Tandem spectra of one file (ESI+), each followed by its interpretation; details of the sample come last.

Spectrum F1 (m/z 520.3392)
60.0814	8	C3H10N+
86.0967	16	C5H12N+
104.1071	83	C5H14NO+
124.9998	6	C2H6O4P+
184.0736	100	C5H15NO4P+
502.3340	3
520.3416	3	C26H51NO7P+ precursor
lysophosphatidylcholine; LPC 18:2; C26H50NO7P; [M+H]+. The chain is known only by its carbons and double bonds. Elutes at 6.0 min.

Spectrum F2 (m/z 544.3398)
60.0813	4	C3H10N+
86.0967	21	C5H12N+
104.1072	75	C5H14NO+
125.0001	7	C2H6O4P+
184.0735	100	C5H15NO4P+
514.0688	2
544.3418	7	C28H51NO7P+ precursor
Level 3: LPC 20:4 | C28H50NO7P | [M+H]+. Elutes at 6.0 min.

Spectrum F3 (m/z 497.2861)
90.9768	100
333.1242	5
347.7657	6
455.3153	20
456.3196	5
Unknown. Elutes at 6.1 min.

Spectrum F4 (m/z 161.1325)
53.0602	4
67.0548	6	C5H7+
91.0544	20	C7H7+
105.0700	48	C8H9+
119.0857	54	C9H11+
119.9568	9
133.1012	28	C10H13+
140.1755	5
161.1327	100	C12H17+ precursor
Ion formula C12H17+; adduct and structure open. Estimated probability 1.00. Elutes at 6.1 min.

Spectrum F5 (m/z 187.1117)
83.0856	2	C6H11+
88.0216	11
117.0699	26	C9H9+
122.9643	2
131.0860	4	C10H11+
145.0649	17	C10H9O+
145.1013	2	C11H13+
159.1169	14	C12H15+
172.0883	5	C12H12O+•
187.1119	100	C13H15O+ precursor
Ion formula C13H15O+; adduct and structure open. Estimated probability 0.99. Elutes at 6.1 min.

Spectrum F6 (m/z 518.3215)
86.0967	18	C5H12N+
104.1071	100	C5H14NO+
146.9822	19	C2H5NaO4P+
313.2732	10	C19H37O3+
404.9366	2
459.2479	35	C21H41NaO7P+
460.2498	2
LPC 16:0, C24H50NO7P, [M+Na]+ (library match). Belongs to lysophosphatidylcholine. Elutes at 6.2 min.

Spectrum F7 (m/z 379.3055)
57.0704	25	C4H9+
71.0859	26	C5H11+
73.0654	4
83.0861	4
85.1014	26	C6H13+
89.0599	100	C4H9O2+
133.0860	37	C6H13O3+
177.1133	5	C8H17O4+
239.1500	4	C10H23O6+
Ion formula C20H43O6+; adduct and structure open. Likely class: Organooxygen compounds. Estimated probability 1.00. Elutes at 6.3 min.

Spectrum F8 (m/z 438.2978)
69.0703	3
84.0810	13	C5H10N+
155.0108	7	C3H8O5P+
266.2843	100	C18H36N+
267.2870	7
284.2947	48	C18H38NO+
285.2988	6
364.2618	6	C18H39NO4P+
420.2871	18	C21H43NO5P+
438.2982	24	C21H45NO6P+ precursor
LPE O-16:1, C21H44NO6P, [M+H]+ (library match). Double-bond position and branching are not determined. Compound class: ether lysophosphatidylethanolamine. Elutes at 6.4 min.

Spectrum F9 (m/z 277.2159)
67.0546	22	C5H7+
79.0545	21	C6H7+
81.0703	30	C6H9+
93.0701	44	C7H9+
95.0856	34	C7H11+
107.0855	29	C8H11+
121.1013	36	C9H13+
133.1014	23	C10H13+
135.1170	26	C10H15+
277.2160	100	C18H29O2+ precursor
Ion formula C18H29O2+; adduct and structure open. Estimated probability 1.00. Elutes at 6.4 min.

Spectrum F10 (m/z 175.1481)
81.0702	15	C6H9+
91.0543	12	C7H7+
93.0700	11	C7H9+
95.0856	10	C7H11+
105.0700	23	C8H9+
107.0856	8	C8H11+
119.0856	28	C9H11+
133.1013	34	C10H13+
147.1169	16	C11H15+
175.1483	100	C13H19+ precursor
Ion formula C13H19+; adduct and structure open. Estimated probability 1.00. Elutes at 6.5 min.
Chance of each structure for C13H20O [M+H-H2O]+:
- 2,5,5-trimethyl-1,3,6,7-tetrahydronaphthalen-2-ol, CC1(O)CC=C2C(=CCCC2(C)C)C1, p=12%
- CC1=CC2=CC(O)CC(C)(C)C2CC1 (in silico), p=3%
- other, p=85%

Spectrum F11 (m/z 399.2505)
55.0548	38	C4H7+
57.0704	71	C4H9+
59.0496	5	C3H7O+
83.0857	39	C6H11+
95.0858	6	C7H11+
98.9844	16	H4O4P+
101.0962	48	C6H13O+
143.0108	18	C2H8O5P+
199.0731	100	C6H16O5P+
299.1617	29	C12H28O6P+
Tri(butoxyethyl)phosphate, CCCCOCCOP(=O)(OCCOCCCC)OCCOCCCC; C18H39O7P, [M+H]+. No standard was run. Likely class: Organic phosphoric acids and derivatives. Estimated probability 0.97. Elutes at 6.5 min.
Chance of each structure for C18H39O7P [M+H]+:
- Tri(butoxyethyl)phosphate, CCCCOCCOP(=O)(OCCOCCCC)OCCOCCCC, p=97%
- other, p=3%

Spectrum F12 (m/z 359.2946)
81.0702	74	C6H9+
93.0701	33	C7H9+
95.0856	82	C7H11+
107.0856	54	C8H11+
109.1013	39	C8H13+
121.1013	69	C9H13+
135.1169	100	C10H15+
149.1326	59	C11H17+
163.1484	32	C12H19+
359.2950	97	C24H39O2+ precursor
Lithocholic acid, C24H40O3, [M+H-H2O]+, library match (level 2). SMILES CC(CCC(=O)O)C1CCC2C3CCC4CC(O)CCC4(C)C3CCC12C. (Steroids and steroid derivatives). Elutes at 6.6 min.

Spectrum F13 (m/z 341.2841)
81.0703	17	C6H9+
95.0858	24	C7H11+
109.1013	17	C8H13+
135.1171	23	C10H15+
159.1172	11	C12H15+
213.1637	11	C16H21+
227.1805	10	C17H23+
323.2736	100	C24H35+
324.2771	11
341.2862	96	C24H37O+ precursor
Ion formula C24H37O+; adduct and structure open. Likely class: Steroids and steroid derivatives. Estimated probability 1.00. Elutes at 6.6 min.

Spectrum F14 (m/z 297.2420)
67.0545	15	C5H7+
71.0859	87	C5H11+
81.0702	29	C6H9+
95.0857	32	C7H11+
99.0806	100	C6H11O+
147.1169	61	C11H15+
165.1277	20	C11H17O+
243.2116	17	C18H27+
261.2221	17	C18H29O+
279.2314	47	C18H31O2+
Ion formula C18H33O3+; adduct and structure open. Estimated probability 1.00. Elutes at 6.7 min.

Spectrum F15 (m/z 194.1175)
58.0657	18	C3H8N+
71.9522	15
81.0702	10	C6H9+
93.0701	6	C7H9+
112.9669	6
130.9892	7
135.0442	58	C8H7O2+
135.1170	21	C10H15+
177.1277	7
194.1177	100	C11H16NO2+ precursor
Ion formula C11H16NO2+; adduct and structure open. Estimated probability 1.00. Elutes at 6.7 min.
Chance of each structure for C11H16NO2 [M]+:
- (4-carboxyphenyl)methyl-trimethylazanium, C[N+](C)(C)Cc1ccc(C(=O)O)cc1, p=30%
- other, p=70%

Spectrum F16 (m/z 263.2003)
81.0702	30	C6H9+
93.0700	34	C7H9+
95.0857	34	C7H11+
107.0857	37	C8H11+
109.1014	28	C8H13+
121.1013	44	C9H13+
135.1169	30	C10H15+
147.1172	23	C11H15+
149.1327	72	C11H17+
263.2009	100	C17H27O2+ precursor
Ion formula C17H27O2+; adduct and structure open. Estimated probability 1.00. Elutes at 6.7 min.

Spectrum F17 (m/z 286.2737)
57.0704	5	C4H9+
62.0605	100	C2H8NO+
71.0860	5	C5H11+
81.0701	4	C6H9+
95.0854	5	C7H11+
109.1015	4	C8H13+
268.2626	2
269.2477	13	C17H33O2+
286.2743	16	C17H36NO2+ precursor
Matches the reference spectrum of Pentadecanoyl Ethanolamide. Formula C17H35NO2, ion [M+H]+, structure C(CO)NC(=O)CCCCCCCCCCCCCC. The spectrum does not place double bonds or branches. Class: Organic nitrogen compounds > Organonitrogen compounds. Elutes at 6.8 min.

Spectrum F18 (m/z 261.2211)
71.0859	23	C5H11+
81.0700	12	C6H9+
93.0702	14	C7H9+
95.0858	14	C7H11+
99.0805	24	C6H11O+
107.0856	15	C8H11+
147.1169	50	C11H15+
173.1329	13	C13H17+
243.2107	32	C18H27+
261.2213	100	C18H29O+ precursor
Ion formula C18H29O+; adduct and structure open. Likely class: Fatty Acyls. Estimated probability 1.00. Elutes at 6.8 min.

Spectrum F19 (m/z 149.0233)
65.0390	5	C5H5+
79.0544	2
81.0700	2
93.0336	2	C6H5O+
93.0700	7
105.0701	3
107.0855	2
121.0285	21	C7H5O2+
121.1013	6
149.0235	100	C8H5O3+ precursor
Ion formula C8H5O3+; adduct and structure open. Estimated probability 1.00. Elutes at 6.8 min.

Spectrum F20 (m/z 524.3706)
60.0813	6	C3H10N+
86.0966	17	C5H12N+
104.1071	87	C5H14NO+
125.0000	5	C2H6O4P+
184.0735	100	C5H15NO4P+
506.3631	5	C26H53NO6P+
524.3718	9	C26H55NO7P+ precursor
lysophosphatidylcholine; LPC 18:0; C26H54NO7P; [M+H]+. Elutes at 6.9 min.

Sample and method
Source: Rattus norvegicus
MS platform: Q Exactive
Preparation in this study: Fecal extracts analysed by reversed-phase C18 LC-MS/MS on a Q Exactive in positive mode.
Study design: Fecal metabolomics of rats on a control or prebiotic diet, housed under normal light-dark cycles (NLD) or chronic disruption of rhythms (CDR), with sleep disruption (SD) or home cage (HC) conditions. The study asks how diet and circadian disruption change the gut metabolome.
Treatment: control diet
Material: feces
Setting: normal light-dark cycle
Dataset: ONR Primary - Rat - fecal
Repository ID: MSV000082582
